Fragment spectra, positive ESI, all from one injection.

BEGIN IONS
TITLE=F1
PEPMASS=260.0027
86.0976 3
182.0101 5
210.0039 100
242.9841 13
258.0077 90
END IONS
Unassigned. RT 9.6 min.

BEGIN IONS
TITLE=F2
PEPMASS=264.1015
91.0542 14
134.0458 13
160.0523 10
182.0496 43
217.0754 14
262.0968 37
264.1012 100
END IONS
Not annotated. RT 4.7 min.

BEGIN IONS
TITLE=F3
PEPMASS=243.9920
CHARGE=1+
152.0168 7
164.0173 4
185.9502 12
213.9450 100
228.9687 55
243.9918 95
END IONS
C9H10NOS3+; most likely C9H9NOS3 as [M+H]+. No structure assigned. Confidence 0.97. RT 7.5 min.
Peak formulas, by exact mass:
- 152.0168 = C7H6NOS+ (loss of C2H4S2)
- 185.9502 = C6H4NS3+ (loss of C3H6O)
- 213.9450 = C7H4NOS3+ (loss of C2H6)
- 243.9918 = C9H10NOS3+ precursor
Chance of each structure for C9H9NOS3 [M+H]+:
- CSc1nc2ccc(O)c(SC)c2s1 (in silico), p=8%
- CSc1cc(O)c2nc(SC)sc2c1 (in silico), p=5%
- CSc1nc2c(SC)cc(O)cc2s1 (in silico), p=3%
- not listed, p=84%

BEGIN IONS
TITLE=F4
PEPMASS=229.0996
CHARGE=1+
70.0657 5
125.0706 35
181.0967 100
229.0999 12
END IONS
C10H17N2O2S+; most likely C10H16N2O2S as [M+H]+. No structure assigned. Confidence 0.98. RT 2.6 min.
Peak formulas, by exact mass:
- 70.0657 = C4H8N+
- 125.0706 = C6H9N2O+
- 181.0967 = C9H13N2O2+ (loss of CH4S)
- 229.0999 = C10H17N2O2S+ precursor
Chance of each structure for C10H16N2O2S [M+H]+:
- cyclo(methionylpropyl), CSCCC1NC(=O)C2CCCN2C1=O, p=36%
- not listed, p=64%

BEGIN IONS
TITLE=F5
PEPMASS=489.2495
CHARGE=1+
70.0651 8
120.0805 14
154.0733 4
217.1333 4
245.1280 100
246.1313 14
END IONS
The ion is C28H33N4O4+. Confidence 1.00. RT 4.7 min.
Peak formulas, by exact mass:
- 70.0651 = C4H8N+
- 120.0805 = C8H10N+
- 217.1333 = C13H17N2O+
- 245.1280 = C14H17N2O2+

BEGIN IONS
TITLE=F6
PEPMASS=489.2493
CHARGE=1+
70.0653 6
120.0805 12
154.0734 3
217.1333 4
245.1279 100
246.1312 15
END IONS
The ion is C28H33N4O4+. Class: Carboxylic acids and derivatives. Confidence 1.00. RT 4.7 min.
Peak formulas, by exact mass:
- 70.0653 = C4H8N+
- 120.0805 = C8H10N+
- 245.1279 = C14H17N2O2+

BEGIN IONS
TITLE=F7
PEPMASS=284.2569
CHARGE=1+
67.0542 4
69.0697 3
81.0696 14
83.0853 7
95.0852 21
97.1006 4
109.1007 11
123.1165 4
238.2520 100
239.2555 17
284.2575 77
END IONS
C17H34NO2+; most likely C17H33NO2 as [M+H]+. No structure assigned. Confidence 0.96. RT 10.5 min.
Peak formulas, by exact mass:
- 67.0542 = C5H7+
- 81.0696 = C6H9+
- 83.0853 = C6H11+
- 95.0852 = C7H11+
- 109.1007 = C8H13+
- 238.2520 = C16H32N+ (loss of CH2O2)
- 284.2575 = C17H34NO2+ precursor
Chance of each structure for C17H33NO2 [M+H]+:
- CCCCCCCCCCCC1CCCC(C(=O)O)N1 (in silico), p=9%
- CCCCCCC=CCCCCCCCC(N)C(=O)O (in silico), p=8%
- 5-dodecylpyrrolidine-2-carboxylic acid, CCCCCCCCCCCCC1CCC(C(=O)O)N1, p=8%
- not listed, p=75%

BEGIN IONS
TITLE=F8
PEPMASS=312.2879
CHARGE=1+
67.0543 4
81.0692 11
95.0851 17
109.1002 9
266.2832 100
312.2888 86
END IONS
C19H38NO2+; most likely C19H37NO2 as [M+H]+. No structure assigned. Class: Carboxylic acids and derivatives. Confidence 0.94. RT 11.8 min.
Peak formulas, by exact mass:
- 81.0692 = C6H9+
- 95.0851 = C7H11+
- 109.1002 = C8H13+
- 266.2832 = C18H36N+ (loss of CH2O2)
- 312.2888 = C19H38NO2+ precursor

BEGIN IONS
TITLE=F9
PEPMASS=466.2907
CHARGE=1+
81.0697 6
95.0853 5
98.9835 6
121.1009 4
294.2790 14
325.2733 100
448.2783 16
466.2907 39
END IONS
Level 3: LPE 17:1 | C22H44NO7P | [M+H]+. RT 11.6 min.
Peak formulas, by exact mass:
- 81.0697 = C6H9+
- 95.0853 = C7H11+
- 98.9835 = H4O4P+
- 121.1009 = C9H13+
- 294.2790 = C19H36NO+
- 325.2733 = C20H37O3+
- 448.2783 = C22H43NO6P+ (loss of H2O)
- 466.2907 = C22H45NO7P+ precursor

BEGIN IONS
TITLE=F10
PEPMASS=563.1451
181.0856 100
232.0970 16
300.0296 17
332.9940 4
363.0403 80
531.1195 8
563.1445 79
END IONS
No confident match or formula. RT 8.3 min.

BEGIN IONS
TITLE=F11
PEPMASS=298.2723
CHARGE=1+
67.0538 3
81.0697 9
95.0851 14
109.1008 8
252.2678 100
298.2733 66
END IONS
C18H36NO2+; most likely C18H35NO2 as [M+H]+. No structure assigned. Confidence 0.94. RT 11.1 min.
Peak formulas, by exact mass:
- 81.0697 = C6H9+
- 95.0851 = C7H11+
- 109.1008 = C8H13+
- 252.2678 = C17H34N+ (loss of CH2O2)
- 298.2733 = C18H36NO2+ precursor
Chance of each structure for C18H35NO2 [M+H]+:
- 2-aminooctadec-9-enoic acid, CCCCCCCCC=CCCCCCCC(N)C(=O)O, p=41%
- 6-dodecylpiperidine-2-carboxylic acid, CCCCCCCCCCCCC1CCCC(C(=O)O)N1, p=6%
- not listed, p=53%

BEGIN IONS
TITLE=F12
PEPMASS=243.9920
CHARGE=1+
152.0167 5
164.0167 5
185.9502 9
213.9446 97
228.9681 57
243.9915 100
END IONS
C9H10NOS3+; most likely C9H9NOS3 as [M+H]+. No structure assigned. Confidence 0.97. RT 7.7 min.
Peak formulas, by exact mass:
- 152.0167 = C7H6NOS+ (loss of C2H4S2)
- 164.0167 = C8H6NOS+ (loss of CH4S2)
- 185.9502 = C6H4NS3+ (loss of C3H6O)
- 213.9446 = C7H4NOS3+ (loss of C2H6)
- 243.9915 = C9H10NOS3+ precursor
Chance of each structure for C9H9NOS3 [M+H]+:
- CSc1nc2ccc(O)c(SC)c2s1 (in silico), p=8%
- CSc1cc(O)c2nc(SC)sc2c1 (in silico), p=5%
- CSc1nc2c(SC)cc(O)cc2s1 (in silico), p=3%
- not listed, p=84%

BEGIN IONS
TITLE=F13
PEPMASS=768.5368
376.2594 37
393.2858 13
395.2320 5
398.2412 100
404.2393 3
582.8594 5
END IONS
No annotation. RT 9.7 min.

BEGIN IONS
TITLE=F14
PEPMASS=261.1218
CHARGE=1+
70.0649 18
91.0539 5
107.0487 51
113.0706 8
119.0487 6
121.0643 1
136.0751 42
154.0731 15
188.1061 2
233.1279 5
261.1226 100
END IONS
C14H16N2O3, seen as [M+H]+. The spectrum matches cyclo(tyrosyl-prolyl), O=C1NC(Cc2ccc(O)cc2)C(=O)N2CCCC12 (MSI level 2). Stereochemistry is not determined. RT 2.1 min.
Peak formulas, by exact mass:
- 70.0649 = C4H8N+ pyrrolinium (proline/pyrrolidine immonium)
- 91.0539 = C7H7+ benzyl/tropylium
- 107.0487 = C7H7O+ hydroxybenzyl
- 113.0706 = C5H9N2O+
- 119.0487 = C8H7O+
- 136.0751 = C8H10NO+ tyrosine immonium
- 188.1061 = C12H14NO+ (loss of C2H3NO2)
- 233.1279 = C13H17N2O2+ (loss of CO)
- 261.1226 = C14H17N2O3+ precursor

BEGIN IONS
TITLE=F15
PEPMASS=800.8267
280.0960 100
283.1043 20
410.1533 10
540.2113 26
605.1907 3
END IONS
No annotation. RT 2.1 min.

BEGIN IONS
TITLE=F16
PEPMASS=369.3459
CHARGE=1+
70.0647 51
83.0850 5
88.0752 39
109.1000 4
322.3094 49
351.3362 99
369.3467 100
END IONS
C22H45N2O2+; most likely C22H44N2O2 as [M+H]+. No structure assigned. Confidence 0.73. RT 11.8 min.
Peak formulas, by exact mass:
- 70.0647 = C4H8N+
- 83.0850 = C6H11+
- 88.0752 = C4H10NO+
- 322.3094 = C21H40NO+ (loss of CH5NO)
- 351.3362 = C22H43N2O+ (loss of H2O)
- 369.3467 = C22H45N2O2+ precursor

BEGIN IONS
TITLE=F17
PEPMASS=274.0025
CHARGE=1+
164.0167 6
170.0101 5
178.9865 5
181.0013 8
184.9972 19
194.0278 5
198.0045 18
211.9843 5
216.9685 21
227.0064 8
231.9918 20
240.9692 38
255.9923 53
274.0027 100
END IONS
C10H11NO2S3, [M+H]+: 7-hydroxy-5,8-bis(methylsulanyl)-4H-1,4-benzothiazin-3-one or an isomer (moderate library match). c1(SC)c(O)cc(SC)c2c1SCC(=O)N2. RT 6.7 min.
Peak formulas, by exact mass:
- 164.0167 = C8H6NOS+
- 170.0101 = C7H8NS2+
- 194.0278 = C9H8NO2S+ (loss of CH4S2)
- 198.0045 = C8H8NOS2+ (loss of C2H4OS)
- 231.9918 = C8H10NOS3+ (loss of C2H2O)
- 255.9923 = C10H10NOS3+ (loss of H2O)
- 274.0027 = C10H12NO2S3+ precursor

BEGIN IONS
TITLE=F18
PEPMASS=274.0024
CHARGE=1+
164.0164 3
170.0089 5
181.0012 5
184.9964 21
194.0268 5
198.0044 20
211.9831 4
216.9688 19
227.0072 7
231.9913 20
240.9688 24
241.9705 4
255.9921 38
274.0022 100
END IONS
Level 3: C10H11NO2S3 | [M+H]+ | 7-hydroxy-5,8-bis(methylsulanyl)-4H-1,4-benzothiazin-3-one or isomer | CSc1cc(O)c(SC)c2c1NC(=O)CS2. RT 6.7 min.
Peak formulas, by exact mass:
- 164.0164 = C8H6NOS+
- 170.0089 = C7H8NS2+
- 194.0268 = C9H8NO2S+ (loss of CH4S2)
- 198.0044 = C8H8NOS2+ (loss of C2H4OS)
- 211.9831 = C8H6NO2S2+ (loss of C2H6S)
- 231.9913 = C8H10NOS3+ (loss of C2H2O)
- 255.9921 = C10H10NOS3+ (loss of H2O)
- 274.0022 = C10H12NO2S3+ precursor

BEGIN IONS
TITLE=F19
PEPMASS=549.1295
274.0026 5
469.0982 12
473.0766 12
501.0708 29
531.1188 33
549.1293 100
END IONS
Not annotated. RT 7.0 min.

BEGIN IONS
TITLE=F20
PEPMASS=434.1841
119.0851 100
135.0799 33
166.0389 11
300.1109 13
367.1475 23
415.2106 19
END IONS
Unassigned. RT 10.3 min.

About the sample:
Organism: Burkholderia cenocepacia
Acquired on: impact II
Preparation in this study: Cultures extracted by ethyl acetate liquid-liquid or C18 SPE; dried extracts in 80% MeOH; Kinetex C18 UHPLC, water/MeCN with formic acid, Bruker Impact II Qq-TOF, positive ESI, data-dependent MS/MS.
Dose: 30 uM
Strain: J2315
Extract: ethyl acetate liquid-liquid
Medium: LB
Time: 48 h
Study: Burkholderia trimethoprim SCFM2vsLB
